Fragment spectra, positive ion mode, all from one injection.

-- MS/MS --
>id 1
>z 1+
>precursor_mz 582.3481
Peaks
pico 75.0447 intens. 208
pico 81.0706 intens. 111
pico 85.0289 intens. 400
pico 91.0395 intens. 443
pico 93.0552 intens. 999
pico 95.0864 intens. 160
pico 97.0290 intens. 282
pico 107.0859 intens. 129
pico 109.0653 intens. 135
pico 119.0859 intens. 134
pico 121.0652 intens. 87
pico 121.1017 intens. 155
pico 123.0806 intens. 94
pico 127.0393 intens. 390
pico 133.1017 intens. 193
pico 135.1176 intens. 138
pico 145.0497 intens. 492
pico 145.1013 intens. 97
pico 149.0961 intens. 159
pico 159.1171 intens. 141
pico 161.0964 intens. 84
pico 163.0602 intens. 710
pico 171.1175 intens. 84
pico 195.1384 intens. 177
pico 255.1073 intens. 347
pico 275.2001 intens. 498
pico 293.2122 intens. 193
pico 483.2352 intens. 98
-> Likely formula C27H48O12 ([M+NH4]+, ion C27H52NO12+). Observed at 6.3 min.
Assigned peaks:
- m/z 293.2122 C18H29O3+
- m/z 275.2001 C18H27O2+
- m/z 255.1073 C9H19O8+
- m/z 195.1384 C12H19O2+
- m/z 171.1175 C13H15+
- m/z 163.0602 C6H11O5+
- m/z 161.0964 C11H13O+
- m/z 159.1171 C12H15+
- m/z 149.0961 C10H13O+
- m/z 145.1013 C11H13+
- m/z 145.0497 C6H9O4+
- m/z 135.1176 C10H15+
- m/z 133.1017 C10H13+
- m/z 127.0393 C6H7O3+
- m/z 123.0806 C8H11O+
- m/z 121.1017 C9H13+
- m/z 121.0652 C8H9O+
- m/z 119.0859 C9H11+
- m/z 109.0653 C7H9O+
- m/z 107.0859 C8H11+
- m/z 97.0290 C5H5O2+
- m/z 95.0864 C7H11+
- m/z 93.0552 C3H9O3+
- m/z 91.0395 C3H7O3+
- m/z 85.0289 C4H5O2+
- m/z 81.0706 C6H9+
- m/z 75.0447 C3H7O2+

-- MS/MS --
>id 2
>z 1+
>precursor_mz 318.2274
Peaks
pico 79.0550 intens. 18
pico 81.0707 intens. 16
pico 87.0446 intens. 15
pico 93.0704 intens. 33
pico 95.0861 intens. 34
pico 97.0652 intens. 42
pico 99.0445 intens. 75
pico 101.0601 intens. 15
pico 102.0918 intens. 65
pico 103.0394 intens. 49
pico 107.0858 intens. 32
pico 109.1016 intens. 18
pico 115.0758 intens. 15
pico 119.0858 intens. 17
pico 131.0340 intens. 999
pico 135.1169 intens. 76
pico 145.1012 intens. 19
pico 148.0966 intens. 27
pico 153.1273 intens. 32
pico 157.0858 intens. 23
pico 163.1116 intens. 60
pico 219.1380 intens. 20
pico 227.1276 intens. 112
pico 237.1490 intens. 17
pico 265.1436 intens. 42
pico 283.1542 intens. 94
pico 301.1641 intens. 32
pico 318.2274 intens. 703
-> Composition C16H32NO5+; not identified further. This ion alone may not settle the call. Observed at 6.1 min.
Assigned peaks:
- m/z 318.2274 C16H32NO5+ (precursor)
- m/z 163.1116 C11H15O+ (C5H17NO4 lost)
- m/z 135.1169 C10H15+ (C6H17NO5 lost)
- m/z 131.0340 C5H7O4+ (C11H25NO lost)
- m/z 103.0394 C4H7O3+
- m/z 102.0918 C5H12NO+
- m/z 99.0445 C5H7O2+
- m/z 97.0652 C6H9O+

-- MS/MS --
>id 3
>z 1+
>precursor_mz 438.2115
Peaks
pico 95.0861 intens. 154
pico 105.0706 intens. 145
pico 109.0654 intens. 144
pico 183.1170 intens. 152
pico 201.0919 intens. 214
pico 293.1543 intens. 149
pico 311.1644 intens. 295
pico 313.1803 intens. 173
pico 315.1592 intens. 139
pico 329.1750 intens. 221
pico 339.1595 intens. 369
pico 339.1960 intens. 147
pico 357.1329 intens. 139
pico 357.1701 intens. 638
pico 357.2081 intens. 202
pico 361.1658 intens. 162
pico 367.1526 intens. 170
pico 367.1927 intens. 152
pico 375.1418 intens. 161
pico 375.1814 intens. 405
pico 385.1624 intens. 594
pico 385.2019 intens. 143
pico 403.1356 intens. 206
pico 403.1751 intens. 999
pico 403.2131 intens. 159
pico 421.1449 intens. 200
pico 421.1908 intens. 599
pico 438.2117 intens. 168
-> Likely formula C22H28O8 ([M+NH4]+, ion C22H32NO8+). Observed at 6.1 min.
Assigned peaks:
- m/z 438.2117 C22H32NO8+ (precursor)
- m/z 403.1751 C22H27O7+ (H2O + NH3 lost)
- m/z 375.1814 C21H27O6+ (CH5NO2 lost)
- m/z 361.1658 C20H25O6+ (C2H7NO2 lost)
- m/z 357.1701 C21H25O5+ (CH7NO3 lost)
- m/z 357.1329 C20H21O6+ (C2H11NO2 lost)
- m/z 339.1595 C21H23O4+ (CH9NO4 lost)
- m/z 329.1750 C20H25O4+ (C2H7NO4 lost)
- m/z 315.1592 C19H23O4+ (C3H9NO4 lost)
- m/z 313.1803 C20H25O3+ (C2H7NO5 lost)
- m/z 311.1644 C20H23O3+ (C2H9NO5 lost)
- m/z 293.1543 C20H21O2+ (C2H11NO6 lost)
- m/z 201.0919 C13H13O2+
- m/z 183.1170 C14H15+
- m/z 109.0654 C7H9O+
- m/z 105.0706 C8H9+
- m/z 95.0861 C7H11+

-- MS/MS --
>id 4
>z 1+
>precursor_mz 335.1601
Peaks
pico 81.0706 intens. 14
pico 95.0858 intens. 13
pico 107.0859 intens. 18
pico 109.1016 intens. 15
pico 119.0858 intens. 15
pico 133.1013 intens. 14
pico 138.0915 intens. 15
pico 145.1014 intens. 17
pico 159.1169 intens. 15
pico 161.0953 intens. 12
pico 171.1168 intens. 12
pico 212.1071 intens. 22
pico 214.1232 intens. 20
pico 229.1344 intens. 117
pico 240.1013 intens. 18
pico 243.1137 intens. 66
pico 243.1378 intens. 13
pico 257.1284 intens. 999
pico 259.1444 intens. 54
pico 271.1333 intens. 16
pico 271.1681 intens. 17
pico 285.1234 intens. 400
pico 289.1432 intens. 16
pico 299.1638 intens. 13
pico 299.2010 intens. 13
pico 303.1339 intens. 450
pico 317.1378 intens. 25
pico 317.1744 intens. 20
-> Likely formula C17H22N2O5 ([M+H]+, ion C17H23N2O5+). Observed at 5.9 min.
Assigned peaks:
- m/z 303.1339 C16H19N2O4+ (CH4O lost)
- m/z 285.1234 C16H17N2O3+ (CH6O2 lost)
- m/z 259.1444 C15H19N2O2+ (C2H4O3 lost)
- m/z 257.1284 C15H17N2O2+ (C2H6O3 lost)
- m/z 243.1137 C14H15N2O2+ (C3H8O3 lost)
- m/z 229.1344 C14H17N2O+ (C3H6O4 lost)

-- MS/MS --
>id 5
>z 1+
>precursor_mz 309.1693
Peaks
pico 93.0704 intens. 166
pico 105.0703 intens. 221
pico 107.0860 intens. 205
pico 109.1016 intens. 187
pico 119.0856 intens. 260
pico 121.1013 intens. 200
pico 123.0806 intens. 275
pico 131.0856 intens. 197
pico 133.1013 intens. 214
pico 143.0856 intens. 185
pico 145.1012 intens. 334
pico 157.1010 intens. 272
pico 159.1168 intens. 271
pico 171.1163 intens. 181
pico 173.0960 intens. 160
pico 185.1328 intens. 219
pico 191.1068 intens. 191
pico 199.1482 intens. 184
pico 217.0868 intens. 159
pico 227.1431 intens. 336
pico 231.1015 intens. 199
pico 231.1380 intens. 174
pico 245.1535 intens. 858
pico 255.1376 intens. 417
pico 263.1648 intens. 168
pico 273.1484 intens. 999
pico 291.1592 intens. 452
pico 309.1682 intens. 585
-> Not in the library, but it fragments like 5,8-Dihydroxy-3,5,8-trimethyl-4a,5,6,7,7a,8,9,9a-octahydroazuleno[6,5-b]furan-2(4H)-one (CC1=C2CC3C(CCC3(C)O)C(C)(O)CC2OC1=O) offset by +42.0106 = +C2H2O. So [M+H]+ of C17H24O5. The scaffold is a hypothesis. Observed at 6.5 min.
Assigned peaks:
- m/z 309.1682 C17H25O5+ (precursor)
- m/z 291.1592 C17H23O4+ (H2O lost)
- m/z 273.1484 C17H21O3+ (2 H2O lost)
- m/z 255.1376 C17H19O2+ (3 H2O lost)
- m/z 245.1535 C16H21O2+ (CH2O2 + H2O lost)
- m/z 231.1380 C15H19O2+ (C2H6O3 lost)
- m/z 231.1015 C14H15O3+ (C3H10O2 lost)
- m/z 227.1431 C16H19O+ (CH6O4 lost)
- m/z 191.1068 C12H15O2+ (C5H10O3 lost)
- m/z 185.1328 C14H17+ (C3H8O5 lost)
- m/z 173.0960 C12H13O+ (C5H12O4 lost)
- m/z 171.1163 C13H15+ (C4H10O5 lost)
- m/z 159.1168 C12H15+ (C5H10O5 lost)
- m/z 157.1010 C12H13+ (C5H12O5 lost)
- m/z 145.1012 C11H13+ (C6H12O5 lost)
- m/z 143.0856 C11H11+ (C6H14O5 lost)
- m/z 133.1013 C10H13+ (C7H12O5 lost)
- m/z 131.0856 C10H11+ (C7H14O5 lost)
- m/z 123.0806 C8H11O+ (C9H14O4 lost)
- m/z 121.1013 C9H13+ (C8H12O5 lost)
- m/z 119.0856 C9H11+ (C8H14O5 lost)
- m/z 107.0860 C8H11+
- m/z 105.0703 C8H9+

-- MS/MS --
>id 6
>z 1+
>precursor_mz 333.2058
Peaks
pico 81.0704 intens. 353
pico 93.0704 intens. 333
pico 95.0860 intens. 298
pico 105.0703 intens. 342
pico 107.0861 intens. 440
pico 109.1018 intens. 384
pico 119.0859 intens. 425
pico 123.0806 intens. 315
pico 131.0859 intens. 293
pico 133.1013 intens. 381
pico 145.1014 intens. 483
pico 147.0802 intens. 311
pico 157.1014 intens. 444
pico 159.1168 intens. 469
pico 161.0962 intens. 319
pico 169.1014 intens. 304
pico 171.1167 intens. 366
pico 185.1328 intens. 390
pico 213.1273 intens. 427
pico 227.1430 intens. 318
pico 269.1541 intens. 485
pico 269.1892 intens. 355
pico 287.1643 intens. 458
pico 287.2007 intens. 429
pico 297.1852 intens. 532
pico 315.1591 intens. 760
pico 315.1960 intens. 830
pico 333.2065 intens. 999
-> Composition C20H29O4+; not identified further. Observed at 6.7 min.
Assigned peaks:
- m/z 333.2065 C20H29O4+ (precursor)
- m/z 315.1960 C20H27O3+ (H2O lost)
- m/z 297.1852 C20H25O2+ (2 H2O lost)
- m/z 287.2007 C19H27O2+ (CH2O2 lost)
- m/z 287.1643 C18H23O3+ (C2H6O lost)
- m/z 269.1541 C18H21O2+ (C2H8O2 lost)
- m/z 227.1430 C16H19O+ (C4H10O3 lost)
- m/z 213.1273 C15H17O+ (C5H12O3 lost)
- m/z 185.1328 C14H17+ (C6H12O4 lost)
- m/z 171.1167 C13H15+ (C7H14O4 lost)
- m/z 169.1014 C13H13+ (C7H16O4 lost)
- m/z 161.0962 C11H13O+ (C9H16O3 lost)
- m/z 159.1168 C12H15+ (C8H14O4 lost)
- m/z 157.1014 C12H13+ (C8H16O4 lost)
- m/z 147.0802 C10H11O+ (C10H18O3 lost)
- m/z 145.1014 C11H13+ (C9H16O4 lost)
- m/z 133.1013 C10H13+
- m/z 131.0859 C10H11+
- m/z 123.0806 C8H11O+
- m/z 119.0859 C9H11+
- m/z 109.1018 C8H13+
- m/z 107.0861 C8H11+
- m/z 105.0703 C8H9+
- m/z 95.0860 C7H11+
- m/z 93.0704 C7H9+
- m/z 81.0704 C6H9+

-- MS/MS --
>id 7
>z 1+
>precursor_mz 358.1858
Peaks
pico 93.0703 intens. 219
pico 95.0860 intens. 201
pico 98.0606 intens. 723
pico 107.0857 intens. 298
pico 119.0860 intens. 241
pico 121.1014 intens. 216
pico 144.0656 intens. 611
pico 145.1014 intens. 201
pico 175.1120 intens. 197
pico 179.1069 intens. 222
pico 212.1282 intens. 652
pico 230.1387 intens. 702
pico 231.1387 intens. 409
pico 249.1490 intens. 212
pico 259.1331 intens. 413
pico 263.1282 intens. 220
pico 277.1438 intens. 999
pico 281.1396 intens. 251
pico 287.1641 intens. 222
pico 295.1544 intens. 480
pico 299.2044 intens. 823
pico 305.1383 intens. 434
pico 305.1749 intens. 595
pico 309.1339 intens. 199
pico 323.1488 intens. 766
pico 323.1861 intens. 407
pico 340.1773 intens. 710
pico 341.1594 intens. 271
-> Composition C17H28NO7+; not identified further. Observed at 6.3 min.
Assigned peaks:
- m/z 341.1594 C17H25O7+ (NH3 lost)
- m/z 323.1488 C17H23O6+ (H2O + NH3 lost)
- m/z 309.1339 C16H21O6+ (CH7NO lost)
- m/z 305.1383 C17H21O5+ (2 H2O + NH3 lost)
- m/z 295.1544 C16H23O5+ (CH5NO2 lost)
- m/z 281.1396 C15H21O5+ (C2H7NO2 lost)
- m/z 277.1438 C16H21O4+ (CH7NO3 lost)
- m/z 263.1282 C15H19O4+ (C2H9NO3 lost)
- m/z 259.1331 C16H19O3+ (CH9NO4 lost)
- m/z 249.1490 C15H21O3+ (C2H7NO4 lost)
- m/z 231.1387 C15H19O2+ (C2H9NO5 lost)
- m/z 230.1387 C11H20NO4+ (C6H8O3 lost)
- m/z 212.1282 C11H18NO3+ (C6H10O4 lost)
- m/z 179.1069 C11H15O2+ (C6H13NO5 lost)
- m/z 175.1120 C12H15O+ (C5H13NO6 lost)
- m/z 145.1014 C11H13+
- m/z 144.0656 C6H10NO3+
- m/z 121.1014 C9H13+
- m/z 119.0860 C9H11+
- m/z 107.0857 C8H11+
- m/z 98.0606 C5H8NO+
- m/z 95.0860 C7H11+
- m/z 93.0703 C7H9+

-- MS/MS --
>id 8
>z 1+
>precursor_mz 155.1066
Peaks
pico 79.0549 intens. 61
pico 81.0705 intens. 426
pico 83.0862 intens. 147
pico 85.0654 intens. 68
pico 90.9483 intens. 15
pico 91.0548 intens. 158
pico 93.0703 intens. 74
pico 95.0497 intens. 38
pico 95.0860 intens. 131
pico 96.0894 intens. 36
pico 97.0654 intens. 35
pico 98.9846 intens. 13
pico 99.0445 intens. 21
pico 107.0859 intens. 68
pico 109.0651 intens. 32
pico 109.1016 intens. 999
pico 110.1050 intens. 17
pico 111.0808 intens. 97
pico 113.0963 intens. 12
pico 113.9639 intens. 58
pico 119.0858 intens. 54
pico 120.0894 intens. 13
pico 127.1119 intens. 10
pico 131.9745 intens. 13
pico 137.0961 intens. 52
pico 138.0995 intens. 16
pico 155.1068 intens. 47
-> Likely formula C9H14O2 ([M+H]+, ion C9H15O2+). Observed at 5.8 min.
Candidates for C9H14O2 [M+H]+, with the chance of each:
- 3-ethyl-2-ethylidenepentanedial, CC=C(C=O)C(CC)CC=O 0.06
- 5,5-dimethyl-3-methylideneoxepan-2-one, C=C1CC(C)(C)CCOC1=O 0.03
- 3-methylidene-4-propan-2-yloxan-2-one, C=C1C(=O)OCCC1C(C)C 0.03
- none of these 0.88
Assigned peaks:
- m/z 155.1068 C9H15O2+ (precursor)
- m/z 137.0961 C9H13O+ (H2O lost)
- m/z 119.0858 C9H11+ (2 H2O lost)
- m/z 111.0808 C7H11O+ (C2H4O lost)
- m/z 109.1016 C8H13+ (CH2O2 lost)
- m/z 107.0859 C8H11+ (CH4O2 lost)
- m/z 95.0860 C7H11+ (C2H4O2 lost)
- m/z 93.0703 C7H9+ (C2H6O2 lost)
- m/z 91.0548 C7H7+ (C2H8O2 lost)
- m/z 85.0654 C5H9O+ (C4H6O lost)
- m/z 83.0862 C6H11+ (C3H4O2 lost)
- m/z 81.0705 C6H9+ (C3H6O2 lost)
- m/z 79.0549 C6H7+ (C3H8O2 lost)

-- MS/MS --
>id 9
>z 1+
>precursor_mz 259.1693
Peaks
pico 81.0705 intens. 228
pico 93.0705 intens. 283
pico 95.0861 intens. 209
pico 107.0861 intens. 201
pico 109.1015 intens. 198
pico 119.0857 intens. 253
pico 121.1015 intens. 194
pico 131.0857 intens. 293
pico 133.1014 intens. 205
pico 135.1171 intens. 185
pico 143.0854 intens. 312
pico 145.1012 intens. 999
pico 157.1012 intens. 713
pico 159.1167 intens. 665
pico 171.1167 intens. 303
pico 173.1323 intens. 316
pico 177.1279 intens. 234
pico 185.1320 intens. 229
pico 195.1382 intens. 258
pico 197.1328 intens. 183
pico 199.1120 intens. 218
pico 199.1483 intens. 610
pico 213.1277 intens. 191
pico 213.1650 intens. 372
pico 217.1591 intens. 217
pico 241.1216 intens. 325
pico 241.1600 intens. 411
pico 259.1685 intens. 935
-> Composition C17H23O2+; not identified further. Observed at 6.1 min.
Assigned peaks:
- m/z 259.1685 C17H23O2+ (precursor)
- m/z 241.1600 C17H21O+ (H2O lost)
- m/z 217.1591 C15H21O+ (C2H2O lost)
- m/z 213.1650 C16H21+ (CH2O2 lost)
- m/z 213.1277 C15H17O+ (C2H6O lost)
- m/z 199.1483 C15H19+ (C2H4O2 lost)
- m/z 199.1120 C14H15O+ (C3H8O lost)
- m/z 197.1328 C15H17+ (C2H6O2 lost)
- m/z 195.1382 C12H19O2+ (C5H4 lost)
- m/z 185.1320 C14H17+ (C3H6O2 lost)
- m/z 177.1279 C12H17O+ (C5H6O lost)
- m/z 173.1323 C13H17+ (C4H6O2 lost)
- m/z 171.1167 C13H15+ (C4H8O2 lost)
- m/z 159.1167 C12H15+ (C5H8O2 lost)
- m/z 157.1012 C12H13+ (C5H10O2 lost)
- m/z 145.1012 C11H13+ (C6H10O2 lost)
- m/z 143.0854 C11H11+ (C6H12O2 lost)
- m/z 135.1171 C10H15+ (C7H8O2 lost)
- m/z 133.1014 C10H13+ (C7H10O2 lost)
- m/z 131.0857 C10H11+ (C7H12O2 lost)
- m/z 121.1015 C9H13+ (C8H10O2 lost)
- m/z 119.0857 C9H11+ (C8H12O2 lost)
- m/z 109.1015 C8H13+ (C9H10O2 lost)
- m/z 107.0861 C8H11+ (C9H12O2 lost)
- m/z 95.0861 C7H11+ (C10H12O2 lost)
- m/z 93.0705 C7H9+ (C10H14O2 lost)
- m/z 81.0705 C6H9+ (C11H14O2 lost)

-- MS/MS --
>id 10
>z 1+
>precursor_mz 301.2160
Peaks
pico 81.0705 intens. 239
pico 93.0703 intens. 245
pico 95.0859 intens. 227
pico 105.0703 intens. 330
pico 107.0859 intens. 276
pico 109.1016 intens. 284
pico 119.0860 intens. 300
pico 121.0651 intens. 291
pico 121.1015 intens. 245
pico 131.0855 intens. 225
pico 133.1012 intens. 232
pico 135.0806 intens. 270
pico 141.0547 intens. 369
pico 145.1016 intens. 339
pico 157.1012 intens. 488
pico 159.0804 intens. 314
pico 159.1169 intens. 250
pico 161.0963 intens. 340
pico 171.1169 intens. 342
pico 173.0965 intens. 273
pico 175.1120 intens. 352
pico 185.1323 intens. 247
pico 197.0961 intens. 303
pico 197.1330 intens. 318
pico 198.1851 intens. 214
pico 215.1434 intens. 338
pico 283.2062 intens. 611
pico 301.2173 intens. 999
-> Composition C20H29O2+; not identified further. Observed at 6.3 min.
Assigned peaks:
- m/z 301.2173 C20H29O2+ (precursor)
- m/z 283.2062 C20H27O+ (H2O lost)
- m/z 215.1434 C15H19O+ (C5H10O lost)
- m/z 197.1330 C15H17+ (C5H12O2 lost)
- m/z 185.1323 C14H17+ (C6H12O2 lost)
- m/z 175.1120 C12H15O+ (C8H14O lost)
- m/z 173.0965 C12H13O+ (C8H16O lost)
- m/z 171.1169 C13H15+ (C7H14O2 lost)
- m/z 161.0963 C11H13O+ (C9H16O lost)
- m/z 159.1169 C12H15+ (C8H14O2 lost)
- m/z 159.0804 C11H11O+ (C9H18O lost)
- m/z 157.1012 C12H13+ (C8H16O2 lost)
- m/z 145.1016 C11H13+ (C9H16O2 lost)
- m/z 135.0806 C9H11O+ (C11H18O lost)
- m/z 133.1012 C10H13+ (C10H16O2 lost)
- m/z 131.0855 C10H11+ (C10H18O2 lost)
- m/z 121.1015 C9H13+ (C11H16O2 lost)
- m/z 121.0651 C8H9O+ (C12H20O lost)
- m/z 119.0860 C9H11+ (C11H18O2 lost)
- m/z 109.1016 C8H13+ (C12H16O2 lost)
- m/z 107.0859 C8H11+ (C12H18O2 lost)
- m/z 105.0703 C8H9+ (C12H20O2 lost)
- m/z 95.0859 C7H11+
- m/z 93.0703 C7H9+
- m/z 81.0705 C6H9+

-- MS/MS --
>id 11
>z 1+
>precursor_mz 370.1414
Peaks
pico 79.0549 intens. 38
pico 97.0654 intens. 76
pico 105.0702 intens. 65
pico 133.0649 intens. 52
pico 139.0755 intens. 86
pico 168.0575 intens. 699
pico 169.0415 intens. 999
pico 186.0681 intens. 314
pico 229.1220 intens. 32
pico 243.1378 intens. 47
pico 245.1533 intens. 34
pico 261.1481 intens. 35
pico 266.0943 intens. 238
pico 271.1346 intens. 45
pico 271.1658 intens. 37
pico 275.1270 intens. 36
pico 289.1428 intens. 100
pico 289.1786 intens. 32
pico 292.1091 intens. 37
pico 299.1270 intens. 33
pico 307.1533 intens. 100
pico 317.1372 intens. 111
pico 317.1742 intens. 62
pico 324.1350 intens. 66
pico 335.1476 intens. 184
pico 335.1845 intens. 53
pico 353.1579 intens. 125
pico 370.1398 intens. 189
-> Composition C18H25ClNO5+; not identified further. Observed at 6.0 min.
Assigned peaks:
- m/z 370.1398 C18H25ClNO5+ (precursor)
- m/z 266.0943 C14H17ClNO2+ (C4H8O3 lost)
- m/z 243.1378 C16H19O2+ (C2H6ClNO3 lost)
- m/z 186.0681 C9H13ClNO+ (C9H12O4 lost)
- m/z 169.0415 C9H10ClO+
- m/z 168.0575 C9H11ClN+
- m/z 139.0755 C8H11O2+
- m/z 133.0649 C9H9O+
- m/z 105.0702 C8H9+
- m/z 97.0654 C6H9O+

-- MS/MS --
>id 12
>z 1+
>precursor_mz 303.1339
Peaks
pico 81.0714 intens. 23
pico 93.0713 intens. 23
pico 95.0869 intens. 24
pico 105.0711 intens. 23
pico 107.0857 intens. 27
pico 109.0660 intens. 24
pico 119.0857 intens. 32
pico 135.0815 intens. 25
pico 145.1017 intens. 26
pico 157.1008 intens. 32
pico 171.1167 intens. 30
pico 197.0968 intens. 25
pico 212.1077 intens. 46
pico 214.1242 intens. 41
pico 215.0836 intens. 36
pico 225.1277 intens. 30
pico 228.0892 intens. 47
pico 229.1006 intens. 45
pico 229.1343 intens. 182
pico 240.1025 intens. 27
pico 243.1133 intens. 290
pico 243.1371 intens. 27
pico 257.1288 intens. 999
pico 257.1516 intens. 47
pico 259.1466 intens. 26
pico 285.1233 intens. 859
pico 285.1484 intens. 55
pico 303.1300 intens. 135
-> Composition C16H19N2O4+; not identified further. Observed at 5.9 min.
Assigned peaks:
- m/z 285.1233 C16H17N2O3+ (H2O lost)
- m/z 257.1288 C15H17N2O2+ (CH2O2 lost)
- m/z 243.1133 C14H15N2O2+ (C2H4O2 lost)
- m/z 229.1343 C14H17N2O+ (C2H2O3 lost)
- m/z 212.1077 C14H14NO+ (C2H5NO3 lost)

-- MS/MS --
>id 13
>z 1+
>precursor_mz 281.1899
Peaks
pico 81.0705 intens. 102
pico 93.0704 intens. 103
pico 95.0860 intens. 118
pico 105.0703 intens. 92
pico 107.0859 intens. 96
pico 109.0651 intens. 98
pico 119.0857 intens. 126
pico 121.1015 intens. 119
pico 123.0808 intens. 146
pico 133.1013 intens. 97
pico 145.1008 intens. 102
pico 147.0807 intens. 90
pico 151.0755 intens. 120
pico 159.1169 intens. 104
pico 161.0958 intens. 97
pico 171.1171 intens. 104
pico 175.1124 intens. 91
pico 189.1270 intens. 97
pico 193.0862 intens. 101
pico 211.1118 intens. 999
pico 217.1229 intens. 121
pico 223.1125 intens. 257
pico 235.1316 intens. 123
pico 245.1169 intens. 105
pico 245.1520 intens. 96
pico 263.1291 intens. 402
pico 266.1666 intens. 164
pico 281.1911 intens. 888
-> Composition C20H25O+; not identified further. Observed at 6.6 min.
Assigned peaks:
- m/z 281.1911 C20H25O+ (precursor)
- m/z 266.1666 C19H22O+•
- m/z 223.1125 C16H15O+ (C4H10 lost)
- m/z 211.1118 C15H15O+ (C5H10 lost)
- m/z 189.1270 C13H17O+ (C7H8 lost)
- m/z 175.1124 C12H15O+ (C8H10 lost)
- m/z 171.1171 C13H15+ (C7H10O lost)
- m/z 161.0958 C11H13O+ (C9H12 lost)
- m/z 159.1169 C12H15+ (C8H10O lost)
- m/z 147.0807 C10H11O+ (C10H14 lost)
- m/z 145.1008 C11H13+ (C9H12O lost)
- m/z 133.1013 C10H13+ (C10H12O lost)
- m/z 123.0808 C8H11O+ (C12H14 lost)
- m/z 121.1015 C9H13+ (C11H12O lost)
- m/z 119.0857 C9H11+ (C11H14O lost)
- m/z 109.0651 C7H9O+ (C13H16 lost)
- m/z 107.0859 C8H11+ (C12H14O lost)
- m/z 105.0703 C8H9+ (C12H16O lost)
- m/z 95.0860 C7H11+ (C13H14O lost)
- m/z 93.0704 C7H9+ (C13H16O lost)
- m/z 81.0705 C6H9+

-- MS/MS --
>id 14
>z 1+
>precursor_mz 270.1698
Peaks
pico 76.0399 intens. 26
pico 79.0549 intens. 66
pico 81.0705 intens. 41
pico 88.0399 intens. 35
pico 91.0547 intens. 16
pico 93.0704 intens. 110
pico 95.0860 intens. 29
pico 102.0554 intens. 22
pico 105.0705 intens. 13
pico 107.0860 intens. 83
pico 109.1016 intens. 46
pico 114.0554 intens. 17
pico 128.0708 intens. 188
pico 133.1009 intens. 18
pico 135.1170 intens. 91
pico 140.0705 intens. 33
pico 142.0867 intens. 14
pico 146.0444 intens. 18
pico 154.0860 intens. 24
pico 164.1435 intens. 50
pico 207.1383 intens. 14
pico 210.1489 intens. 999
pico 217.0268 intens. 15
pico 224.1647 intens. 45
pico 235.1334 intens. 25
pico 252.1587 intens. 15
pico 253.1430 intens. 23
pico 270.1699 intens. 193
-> Likely formula C14H23NO4 ([M+H]+, ion C14H24NO4+). Observed at 5.8 min.
Candidates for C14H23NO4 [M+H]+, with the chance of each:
- CC(C)=CCCC(C)=CCNC(CC(=O)O)C(=O)O 0.08
- CCC=CCC=CCCCNC(CC(=O)O)C(=O)O (in silico) 0.03
- none of these 0.89
Assigned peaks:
- m/z 270.1699 C14H24NO4+ (precursor)
- m/z 224.1647 C13H22NO2+ (CH2O2 lost)
- m/z 210.1489 C12H20NO2+ (C2H4O2 lost)
- m/z 164.1435 C11H18N+ (C3H6O4 lost)
- m/z 135.1170 C10H15+ (C4H9NO4 lost)
- m/z 128.0708 C6H10NO2+ (C8H14O2 lost)
- m/z 109.1016 C8H13+ (C6H11NO4 lost)
- m/z 107.0860 C8H11+ (C6H13NO4 lost)
- m/z 93.0704 C7H9+ (C7H15NO4 lost)
- m/z 81.0705 C6H9+ (C8H15NO4 lost)
- m/z 79.0549 C6H7+ (C8H17NO4 lost)

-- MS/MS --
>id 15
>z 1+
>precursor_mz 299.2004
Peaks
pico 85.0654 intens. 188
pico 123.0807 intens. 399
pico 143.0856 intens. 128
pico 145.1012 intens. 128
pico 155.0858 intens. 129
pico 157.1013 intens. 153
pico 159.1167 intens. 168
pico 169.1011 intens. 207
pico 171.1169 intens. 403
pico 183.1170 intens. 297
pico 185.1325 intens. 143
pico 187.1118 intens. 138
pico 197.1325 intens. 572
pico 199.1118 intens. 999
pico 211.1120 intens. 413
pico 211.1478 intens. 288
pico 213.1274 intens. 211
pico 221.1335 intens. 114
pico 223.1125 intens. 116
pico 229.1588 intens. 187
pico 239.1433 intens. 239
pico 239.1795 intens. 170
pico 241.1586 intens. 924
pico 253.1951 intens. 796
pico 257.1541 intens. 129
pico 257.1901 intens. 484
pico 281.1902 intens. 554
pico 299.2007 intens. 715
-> Composition C20H27O2+; not identified further. Observed at 6.6 min.
Assigned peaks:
- m/z 299.2007 C20H27O2+ (precursor)
- m/z 281.1902 C20H25O+ (H2O lost)
- m/z 257.1901 C18H25O+ (C2H2O lost)
- m/z 257.1541 C17H21O2+ (C3H6 lost)
- m/z 253.1951 C19H25+ (CH2O2 lost)
- m/z 241.1586 C17H21O+ (C3H6O lost)
- m/z 239.1795 C18H23+ (C2H4O2 lost)
- m/z 239.1433 C17H19O+ (C3H8O lost)
- m/z 229.1588 C16H21O+ (C4H6O lost)
- m/z 221.1335 C17H17+ (C3H10O2 lost)
- m/z 213.1274 C15H17O+ (C5H10O lost)
- m/z 211.1478 C16H19+ (C4H8O2 lost)
- m/z 211.1120 C15H15O+ (C5H12O lost)
- m/z 199.1118 C14H15O+ (C6H12O lost)
- m/z 197.1325 C15H17+ (C5H10O2 lost)
- m/z 187.1118 C13H15O+ (C7H12O lost)
- m/z 185.1325 C14H17+ (C6H10O2 lost)
- m/z 183.1170 C14H15+ (C6H12O2 lost)
- m/z 171.1169 C13H15+ (C7H12O2 lost)
- m/z 169.1011 C13H13+ (C7H14O2 lost)
- m/z 159.1167 C12H15+ (C8H12O2 lost)
- m/z 157.1013 C12H13+ (C8H14O2 lost)
- m/z 155.0858 C12H11+ (C8H16O2 lost)
- m/z 145.1012 C11H13+ (C9H14O2 lost)
- m/z 143.0856 C11H11+ (C9H16O2 lost)
- m/z 123.0807 C8H11O+ (C12H16O lost)
- m/z 85.0654 C5H9O+

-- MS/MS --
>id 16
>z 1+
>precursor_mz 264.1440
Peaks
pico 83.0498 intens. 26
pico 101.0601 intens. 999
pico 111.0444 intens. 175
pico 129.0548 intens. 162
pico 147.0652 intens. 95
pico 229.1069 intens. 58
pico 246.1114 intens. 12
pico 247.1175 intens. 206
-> Composition C11H22NO6+; not identified further. Observed at 5.8 min.
Assigned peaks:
- m/z 247.1175 C11H19O6+ (NH3 lost)
- m/z 229.1069 C11H17O5+ (H2O + NH3 lost)
- m/z 147.0652 C6H11O4+ (C5H11NO2 lost)
- m/z 129.0548 C6H9O3+ (C5H13NO3 lost)
- m/z 111.0444 C6H7O2+ (C5H15NO4 lost)
- m/z 101.0601 C5H9O2+ (C6H13NO4 lost)

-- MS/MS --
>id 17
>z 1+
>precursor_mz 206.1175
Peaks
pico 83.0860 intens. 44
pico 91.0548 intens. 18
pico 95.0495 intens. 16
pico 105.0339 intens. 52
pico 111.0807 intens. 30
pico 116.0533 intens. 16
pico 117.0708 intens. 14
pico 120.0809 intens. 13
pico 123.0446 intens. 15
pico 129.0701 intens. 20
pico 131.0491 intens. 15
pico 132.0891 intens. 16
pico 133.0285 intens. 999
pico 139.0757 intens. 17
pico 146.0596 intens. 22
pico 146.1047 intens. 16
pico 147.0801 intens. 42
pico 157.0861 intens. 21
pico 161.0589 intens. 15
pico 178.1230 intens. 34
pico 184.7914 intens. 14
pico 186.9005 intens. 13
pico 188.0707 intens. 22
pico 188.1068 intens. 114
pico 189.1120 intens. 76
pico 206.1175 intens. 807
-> Composition C12H16NO2+; not identified further. Class: Benzene and substituted derivatives. Observed at 6.0 min.
Candidates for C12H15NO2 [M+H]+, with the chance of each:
- N,N-diethyl-4-formylbenzamide, CCN(CC)C(=O)c1ccc(C=O)cc1 0.12
- none of these 0.88
Assigned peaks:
- m/z 206.1175 C12H16NO2+ (precursor)
- m/z 188.1068 C12H14NO+ (H2O lost)
- m/z 147.0801 C10H11O+ (C2H5NO lost)
- m/z 133.0285 C8H5O2+ (C4H11N lost)
- m/z 105.0339 C7H5O+ (C5H11NO lost)
- m/z 83.0860 C6H11+ (C6H5NO2 lost)

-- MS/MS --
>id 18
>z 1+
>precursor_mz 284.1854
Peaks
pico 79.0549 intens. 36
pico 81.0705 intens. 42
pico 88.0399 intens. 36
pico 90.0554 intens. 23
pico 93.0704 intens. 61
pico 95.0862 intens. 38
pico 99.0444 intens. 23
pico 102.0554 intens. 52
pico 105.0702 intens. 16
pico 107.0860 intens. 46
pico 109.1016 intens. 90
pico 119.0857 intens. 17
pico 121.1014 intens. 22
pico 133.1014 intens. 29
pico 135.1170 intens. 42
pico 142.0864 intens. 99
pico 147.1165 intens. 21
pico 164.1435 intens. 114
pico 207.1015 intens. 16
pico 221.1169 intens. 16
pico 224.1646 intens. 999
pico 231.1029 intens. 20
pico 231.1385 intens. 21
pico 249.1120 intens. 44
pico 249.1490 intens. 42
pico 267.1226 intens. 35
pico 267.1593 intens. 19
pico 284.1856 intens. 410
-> Composition C15H26NO4+; not identified further. Observed at 6.0 min.
Assigned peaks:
- m/z 284.1856 C15H26NO4+ (precursor)
- m/z 249.1490 C15H21O3+ (H2O + NH3 lost)
- m/z 224.1646 C13H22NO2+ (C2H4O2 lost)
- m/z 164.1435 C11H18N+ (C4H8O4 lost)
- m/z 142.0864 C7H12NO2+ (C8H14O2 lost)
- m/z 135.1170 C10H15+ (C5H11NO4 lost)
- m/z 109.1016 C8H13+ (C7H13NO4 lost)
- m/z 107.0860 C8H11+ (C7H15NO4 lost)
- m/z 102.0554 C4H8NO2+ (C11H18O2 lost)
- m/z 93.0704 C7H9+ (C8H17NO4 lost)
- m/z 81.0705 C6H9+

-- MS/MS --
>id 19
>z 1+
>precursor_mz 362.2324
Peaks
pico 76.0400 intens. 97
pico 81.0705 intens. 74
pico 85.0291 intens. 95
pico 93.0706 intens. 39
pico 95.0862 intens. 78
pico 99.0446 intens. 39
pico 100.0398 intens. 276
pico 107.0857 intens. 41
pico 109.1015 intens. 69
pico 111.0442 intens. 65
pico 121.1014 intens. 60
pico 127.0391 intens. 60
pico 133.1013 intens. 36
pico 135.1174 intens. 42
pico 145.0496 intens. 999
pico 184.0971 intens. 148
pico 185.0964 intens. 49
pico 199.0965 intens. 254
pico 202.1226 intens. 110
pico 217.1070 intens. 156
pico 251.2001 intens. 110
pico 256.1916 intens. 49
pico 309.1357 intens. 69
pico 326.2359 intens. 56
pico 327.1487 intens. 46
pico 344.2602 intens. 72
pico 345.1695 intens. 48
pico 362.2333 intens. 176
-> Composition C21H32NO4+; not identified further. Observed at 6.2 min.
Assigned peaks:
- m/z 362.2333 C21H32NO4+ (precursor)
- m/z 256.1916 C14H26NO3+ (C7H6O lost)
- m/z 251.2001 C16H27O2+ (C5H5NO2 lost)
- m/z 202.1226 C13H16NO+ (C8H16O3 lost)
- m/z 199.0965 C10H15O4+ (C11H17N lost)
- m/z 185.0964 C13H13O+ (C8H19NO3 lost)
- m/z 184.0971 C9H14NO3+ (C12H18O lost)
- m/z 145.0496 C6H9O4+
- m/z 135.1174 C10H15+
- m/z 127.0391 C6H7O3+
- m/z 121.1014 C9H13+
- m/z 111.0442 C6H7O2+
- m/z 109.1015 C8H13+
- m/z 107.0857 C8H11+
- m/z 100.0398 C4H6NO2+
- m/z 95.0862 C7H11+
- m/z 85.0291 C4H5O2+
- m/z 81.0705 C6H9+
- m/z 76.0400 C2H6NO2+

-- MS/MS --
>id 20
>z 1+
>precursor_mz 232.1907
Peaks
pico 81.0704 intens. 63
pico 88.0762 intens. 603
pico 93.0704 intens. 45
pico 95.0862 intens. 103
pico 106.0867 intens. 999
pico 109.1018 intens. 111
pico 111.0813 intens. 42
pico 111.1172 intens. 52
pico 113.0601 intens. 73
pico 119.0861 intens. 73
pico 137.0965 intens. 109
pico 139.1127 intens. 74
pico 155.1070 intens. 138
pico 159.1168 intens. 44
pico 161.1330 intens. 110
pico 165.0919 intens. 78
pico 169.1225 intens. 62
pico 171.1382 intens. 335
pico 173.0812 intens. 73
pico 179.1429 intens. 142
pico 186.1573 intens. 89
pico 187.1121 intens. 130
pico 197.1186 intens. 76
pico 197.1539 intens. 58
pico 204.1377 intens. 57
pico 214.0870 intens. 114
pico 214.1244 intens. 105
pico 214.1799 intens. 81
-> Composition C12H26NO3+; not identified further. Class: Fatty Acyls. Observed at 6.5 min.
Assigned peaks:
- m/z 214.1799 C12H24NO2+ (H2O lost)
- m/z 197.1539 C12H21O2+ (H2O + NH3 lost)
- m/z 179.1429 C12H19O+ (2 H2O + NH3 lost)
- m/z 171.1382 C10H19O2+ (C2H7NO lost)
- m/z 169.1225 C10H17O2+ (C2H9NO lost)
- m/z 161.1330 C12H17+ (H9NO3 lost)
- m/z 155.1070 C9H15O2+ (C3H11NO lost)
- m/z 139.1127 C9H15O+ (C3H11NO2 lost)
- m/z 137.0965 C9H13O+ (C3H13NO2 lost)
- m/z 119.0861 C9H11+ (C3H15NO3 lost)
- m/z 113.0601 C6H9O2+ (C6H17NO lost)
- m/z 111.1172 C8H15+ (C4H11NO3 lost)
- m/z 111.0813 C7H11O+ (C5H15NO2 lost)
- m/z 109.1018 C8H13+ (C4H13NO3 lost)
- m/z 106.0867 C4H12NO2+ (C8H14O lost)
- m/z 95.0862 C7H11+ (C5H15NO3 lost)
- m/z 93.0704 C7H9+ (C5H17NO3 lost)
- m/z 88.0762 C4H10NO+ (C8H16O2 lost)
- m/z 81.0704 C6H9+ (C6H17NO3 lost)

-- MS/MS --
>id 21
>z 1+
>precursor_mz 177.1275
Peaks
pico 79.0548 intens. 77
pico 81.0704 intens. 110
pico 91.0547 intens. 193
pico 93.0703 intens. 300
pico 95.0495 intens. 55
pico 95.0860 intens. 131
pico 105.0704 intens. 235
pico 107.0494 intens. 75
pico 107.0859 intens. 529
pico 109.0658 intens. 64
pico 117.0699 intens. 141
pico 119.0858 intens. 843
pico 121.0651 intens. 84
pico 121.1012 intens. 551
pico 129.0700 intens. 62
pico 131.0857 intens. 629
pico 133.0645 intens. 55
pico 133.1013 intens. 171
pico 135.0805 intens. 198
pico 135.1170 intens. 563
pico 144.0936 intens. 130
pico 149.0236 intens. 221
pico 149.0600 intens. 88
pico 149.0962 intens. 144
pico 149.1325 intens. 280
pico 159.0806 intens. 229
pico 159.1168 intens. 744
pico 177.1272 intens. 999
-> Composition C12H17O+; not identified further. Observed at 6.7 min.
Assigned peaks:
- m/z 177.1272 C12H17O+ (precursor)
- m/z 159.1168 C12H15+ (H2O lost)
- m/z 149.1325 C11H17+ (CO lost)
- m/z 149.0962 C10H13O+ (C2H4 lost)
- m/z 144.0936 C11H12+•
- m/z 135.1170 C10H15+ (C2H2O lost)
- m/z 135.0805 C9H11O+ (C3H6 lost)
- m/z 133.1013 C10H13+ (C2H4O lost)
- m/z 133.0645 C9H9O+ (C3H8 lost)
- m/z 131.0857 C10H11+ (C2H6O lost)
- m/z 129.0700 C10H9+ (C2H8O lost)
- m/z 121.1012 C9H13+ (C3H4O lost)
- m/z 121.0651 C8H9O+ (C4H8 lost)
- m/z 119.0858 C9H11+ (C3H6O lost)
- m/z 117.0699 C9H9+ (C3H8O lost)
- m/z 109.0658 C7H9O+ (C5H8 lost)
- m/z 107.0859 C8H11+ (C4H6O lost)
- m/z 107.0494 C7H7O+ (C5H10 lost)
- m/z 105.0704 C8H9+ (C4H8O lost)
- m/z 95.0860 C7H11+ (C5H6O lost)
- m/z 95.0495 C6H7O+ (C6H10 lost)
- m/z 93.0703 C7H9+ (C5H8O lost)
- m/z 91.0547 C7H7+ (C5H10O lost)
- m/z 81.0704 C6H9+ (C6H8O lost)
- m/z 79.0548 C6H7+ (C6H10O lost)

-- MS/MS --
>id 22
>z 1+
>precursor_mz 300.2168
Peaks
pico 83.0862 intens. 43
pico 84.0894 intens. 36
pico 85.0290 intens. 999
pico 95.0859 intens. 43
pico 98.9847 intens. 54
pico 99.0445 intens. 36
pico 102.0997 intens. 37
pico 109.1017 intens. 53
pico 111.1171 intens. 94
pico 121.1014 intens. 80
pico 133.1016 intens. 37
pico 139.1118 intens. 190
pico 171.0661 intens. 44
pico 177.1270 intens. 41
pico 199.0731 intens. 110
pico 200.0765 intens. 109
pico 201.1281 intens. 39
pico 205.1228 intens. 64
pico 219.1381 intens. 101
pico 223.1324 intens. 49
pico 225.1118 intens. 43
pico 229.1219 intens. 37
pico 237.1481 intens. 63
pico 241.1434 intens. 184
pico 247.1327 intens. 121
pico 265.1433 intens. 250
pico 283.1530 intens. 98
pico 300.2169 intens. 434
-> acylcarnitine; CAR 9:1; C16H29NO4; [M+H]+. Double-bond position and branching are not determined. Observed at 6.2 min.
Assigned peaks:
- m/z 300.2169 C16H30NO4+ (precursor)
- m/z 241.1434 C13H21O4+ (C3H9N lost)
- m/z 237.1481 C14H21O3+ (C2H9NO lost)
- m/z 223.1324 C13H19O3+ (C3H11NO lost)
- m/z 219.1381 C14H19O2+ (C2H11NO2 lost)
- m/z 205.1228 C13H17O2+ (C3H13NO2 lost)
- m/z 171.0661 C8H11O4+ (C8H19N lost)
- m/z 139.1118 C9H15O+ (C7H15NO3 lost)
- m/z 121.1014 C9H13+ (C7H17NO4 lost)
- m/z 111.1171 C8H15+ (C8H15NO4 lost)
- m/z 109.1017 C8H13+ (C8H17NO4 lost)
- m/z 95.0859 C7H11+
- m/z 85.0290 C4H5O2+
- m/z 83.0862 C6H11+

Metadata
Source given for the study: environmental samples
MS platform: Q Exactive
This injection: depth (m): 10; setting: nearshore; method: C18 reverse phase, Q Exactive; material: seawater dissolved organic matter; extract: solid phase extraction (PPL), methanol elution
Data set: DOM samples from Aruba 2019
Tags: dissolved organic matter
